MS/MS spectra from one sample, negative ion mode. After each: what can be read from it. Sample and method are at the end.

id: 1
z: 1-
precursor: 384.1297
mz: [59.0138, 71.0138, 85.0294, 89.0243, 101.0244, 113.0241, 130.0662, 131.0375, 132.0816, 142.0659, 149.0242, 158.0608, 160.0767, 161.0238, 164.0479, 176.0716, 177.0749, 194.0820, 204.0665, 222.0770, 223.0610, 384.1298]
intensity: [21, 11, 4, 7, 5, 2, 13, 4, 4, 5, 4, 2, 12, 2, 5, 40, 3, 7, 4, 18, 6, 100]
assignment: ["C2H3O2-", "C3H3O2-", "C4H5O2-", "C3H5O3-", "C4H5O3-", "C5H5O3-", "C9H8N-", null, "C9H10N-", "C10H8N-", "C8H5O3-", "C10H8NO-", "C10H10NO-", null, "C9H8O3-•", "C10H10NO2-", null, "C10H12NO3-", "C11H10NO3-", "C11H12NO4-", "C11H11O5-", "C17H22NO9- (precursor)"]
Ion C17H22NO9-, likely [M-H]- of C17H23NO9; structure open. Collision energy 27.5.

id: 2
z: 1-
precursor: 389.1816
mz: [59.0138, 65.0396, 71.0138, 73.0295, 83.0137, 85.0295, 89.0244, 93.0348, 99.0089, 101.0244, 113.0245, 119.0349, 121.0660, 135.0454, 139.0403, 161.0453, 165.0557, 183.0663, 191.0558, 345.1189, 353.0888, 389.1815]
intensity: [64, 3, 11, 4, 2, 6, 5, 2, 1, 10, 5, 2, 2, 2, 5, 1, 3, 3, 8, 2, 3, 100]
assignment: ["C2H3O2-", "C5H5-", "C3H3O2-", "C3H5O2-", null, "C4H5O2-", "C3H5O3-", null, null, "C4H5O3-", "C5H5O3-", null, null, null, "C7H7O3-", null, "C9H9O3-", "C9H11O4-", "C7H11O6-", null, null, "C18H29O9- (precursor)"]
Ion C18H29O9-, likely [M-H]- of C18H30O9; structure open. Collision energy 27.5.

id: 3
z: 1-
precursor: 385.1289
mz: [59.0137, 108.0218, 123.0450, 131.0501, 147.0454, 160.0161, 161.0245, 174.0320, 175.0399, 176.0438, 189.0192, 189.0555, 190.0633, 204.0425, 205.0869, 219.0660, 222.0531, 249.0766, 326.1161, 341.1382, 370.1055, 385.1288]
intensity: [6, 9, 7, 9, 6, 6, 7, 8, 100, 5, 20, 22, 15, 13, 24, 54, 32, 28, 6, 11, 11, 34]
assignment: ["C2H3O2-", null, "C7H7O2-", "C9H7O-", "C9H7O2-", null, "C9H5O3-", null, "C10H7O3-", null, null, "C11H9O3-", "C11H10O3-•", "C11H8O4-•", "C12H13O3-", "C12H11O4-", "C11H10O5-•", "C13H13O5-", null, null, "C20H18O7-•", "C21H21O7- (precursor)"]
Ion C21H21O7-, likely [M-H]- of C21H22O7; structure open. Collision energy 27.5.

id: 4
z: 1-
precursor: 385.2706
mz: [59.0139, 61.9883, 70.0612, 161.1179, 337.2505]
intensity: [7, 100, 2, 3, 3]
assignment: ["C2H3O2-", null, null, null, null]
Composition C20H37N2O5-; not identified further. Collision energy 27.5.

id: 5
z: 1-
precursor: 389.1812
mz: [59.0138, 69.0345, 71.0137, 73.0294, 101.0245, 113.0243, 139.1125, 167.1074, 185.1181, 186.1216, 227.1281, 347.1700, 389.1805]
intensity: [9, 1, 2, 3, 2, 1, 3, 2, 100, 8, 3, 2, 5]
assignment: ["C2H3O2-", null, null, null, null, null, null, null, "C10H17O3-", null, null, null, "C18H29O9- (precursor)"]
Ion C18H29O9-, likely [M-H]- of C18H30O9; structure open. Collision energy 27.5.

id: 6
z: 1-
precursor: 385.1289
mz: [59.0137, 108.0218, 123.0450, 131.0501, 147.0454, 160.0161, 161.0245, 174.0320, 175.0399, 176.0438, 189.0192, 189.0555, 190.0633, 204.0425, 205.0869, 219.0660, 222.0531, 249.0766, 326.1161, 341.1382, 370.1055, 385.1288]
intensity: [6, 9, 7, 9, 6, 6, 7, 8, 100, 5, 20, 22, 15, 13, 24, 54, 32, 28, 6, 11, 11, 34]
assignment: ["C2H3O2-", null, "C7H7O2-", "C9H7O-", "C9H7O2-", null, "C9H5O3-", null, "C10H7O3-", null, null, "C11H9O3-", "C11H10O3-•", "C11H8O4-•", "C12H13O3-", "C12H11O4-", "C11H10O5-•", "C13H13O5-", null, null, "C20H18O7-•", "C21H21O7- (precursor)"]
Ion C21H21O7-, likely [M-H]- of C21H22O7; structure open. Collision energy 27.5.

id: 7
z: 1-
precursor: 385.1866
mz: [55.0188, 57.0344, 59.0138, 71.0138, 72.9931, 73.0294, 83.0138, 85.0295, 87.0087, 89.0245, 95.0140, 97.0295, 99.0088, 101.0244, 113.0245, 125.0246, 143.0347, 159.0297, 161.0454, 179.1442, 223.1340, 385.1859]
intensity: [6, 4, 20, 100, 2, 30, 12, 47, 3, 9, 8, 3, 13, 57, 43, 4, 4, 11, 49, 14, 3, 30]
assignment: ["C3H3O-", "C3H5O-", "C2H3O2-", "C3H3O2-", null, "C3H5O2-", "C4H3O2-", "C4H5O2-", null, "C3H5O3-", "C5H3O2-", null, "C4H3O3-", "C4H5O3-", "C5H5O3-", null, null, "C6H7O5-", "C6H9O5-", "C12H19O-", null, "C19H29O8- (precursor)"]
Ion C19H29O8-, likely [M-H]- of C19H30O8; structure open. Collision energy 27.5.
Possible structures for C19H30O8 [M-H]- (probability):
  CC(CCC1C(C(=O)O)=CC=CC1(C)C)OC1OC(CO)C(O)C(O)C1O (in silico) (0.11)
  something else (0.89)

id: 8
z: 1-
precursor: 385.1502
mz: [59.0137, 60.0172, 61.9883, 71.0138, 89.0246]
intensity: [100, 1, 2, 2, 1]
assignment: ["C2H3O2-", null, null, null, null]
Composition C18H25O9-; not identified further. Collision energy 27.5.

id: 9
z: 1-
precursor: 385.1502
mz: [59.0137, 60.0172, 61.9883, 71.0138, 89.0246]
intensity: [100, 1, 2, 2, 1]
assignment: ["C2H3O2-", null, null, null, null]
Composition C18H25O9-; not identified further. Collision energy 27.5.

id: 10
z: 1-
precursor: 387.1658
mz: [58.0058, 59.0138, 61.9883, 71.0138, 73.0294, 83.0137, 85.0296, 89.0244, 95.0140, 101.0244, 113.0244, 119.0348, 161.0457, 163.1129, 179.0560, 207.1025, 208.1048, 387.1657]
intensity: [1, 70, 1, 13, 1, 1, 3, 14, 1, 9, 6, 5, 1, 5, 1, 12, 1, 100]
assignment: [null, "C2H3O2-", null, "C3H3O2-", null, null, "C4H5O2-", "C3H5O3-", null, "C4H5O3-", "C5H5O3-", "C4H7O4-", null, "C11H15O-", null, "C12H15O3-", null, "C18H27O9- (precursor)"]
Ion C18H27O9-, likely [M-H]- of C18H28O9; structure open. Collision energy 27.5.
Possible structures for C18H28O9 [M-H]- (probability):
  12:4+3O fatty acyl hexoside, O=C(O)CC1CCC(=O)C1CC=CCCOC1OC(CO)C(O)C(O)C1O (0.30)
  CC=CC(CC1C(=O)CCC1CC(=O)O)OC1OC(CO)C(O)C(O)C1O (0.07)
  beta-Glucopyranosyl-11-hydroxyjasmonic acid, CC(C=CCC1C(=O)CCC1CC(=O)O)OC1OC(CO)C(O)C(O)C1O (0.05)
  O=C(O)CC1CCC(=O)C1CC=CCCOC1C(CO)OC(O)C(O)C1O (0.04)
  CCC=CCC1C(=O)CC(OC2OC(CO)C(O)C(O)C2O)C1CC(=O)O (0.04)
  something else (0.50)

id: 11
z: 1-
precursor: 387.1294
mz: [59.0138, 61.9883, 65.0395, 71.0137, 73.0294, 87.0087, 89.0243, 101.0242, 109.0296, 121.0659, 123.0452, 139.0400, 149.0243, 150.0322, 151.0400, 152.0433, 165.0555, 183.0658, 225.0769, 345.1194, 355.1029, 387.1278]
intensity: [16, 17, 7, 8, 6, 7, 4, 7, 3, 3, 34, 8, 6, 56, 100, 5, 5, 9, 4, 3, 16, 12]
assignment: ["C2H3O2-", null, "C5H5-", "C3H3O2-", "C3H5O2-", "C3H3O3-", null, "C4H5O3-", null, null, "C7H7O2-", "C7H7O3-", "C8H5O3-", "C8H6O3-•", "C8H7O3-", null, "C9H9O3-", "C9H11O4-", "C11H13O5-", null, null, "C17H23O10- (precursor)"]
Composition C17H23O10-; not identified further. Collision energy 27.5.

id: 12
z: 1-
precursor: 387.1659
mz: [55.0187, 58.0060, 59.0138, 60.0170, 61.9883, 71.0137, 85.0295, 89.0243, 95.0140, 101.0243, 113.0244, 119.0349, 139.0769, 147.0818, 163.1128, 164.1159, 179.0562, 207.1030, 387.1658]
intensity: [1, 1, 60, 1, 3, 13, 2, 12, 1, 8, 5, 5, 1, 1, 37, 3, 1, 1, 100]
assignment: [null, null, "C2H3O2-", null, null, "C3H3O2-", null, "C3H5O3-", null, "C4H5O3-", "C5H5O3-", "C4H7O4-", null, null, "C11H15O-", null, null, null, "C18H27O9- (precursor)"]
Ion C18H27O9-, likely [M-H]- of C18H28O9; structure open. Collision energy 27.5.
Possible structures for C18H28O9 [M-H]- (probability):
  12:4+3O fatty acyl hexoside, O=C(O)CC1CCC(=O)C1CC=CCCOC1OC(CO)C(O)C(O)C1O (0.30)
  CC=CC(CC1C(=O)CCC1CC(=O)O)OC1OC(CO)C(O)C(O)C1O (0.07)
  beta-Glucopyranosyl-11-hydroxyjasmonic acid, CC(C=CCC1C(=O)CCC1CC(=O)O)OC1OC(CO)C(O)C(O)C1O (0.05)
  O=C(O)CC1CCC(=O)C1CC=CCCOC1C(CO)OC(O)C(O)C1O (0.04)
  CCC=CCC1C(=O)CC(OC2OC(CO)C(O)C(O)C2O)C1CC(=O)O (0.04)
  something else (0.50)

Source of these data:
Study organism: Forsythia viridissima
Acquired on: Q Exactive
Data set: Reference metabolome of Forsythia viridissima, several tissues, redundant spectra removed
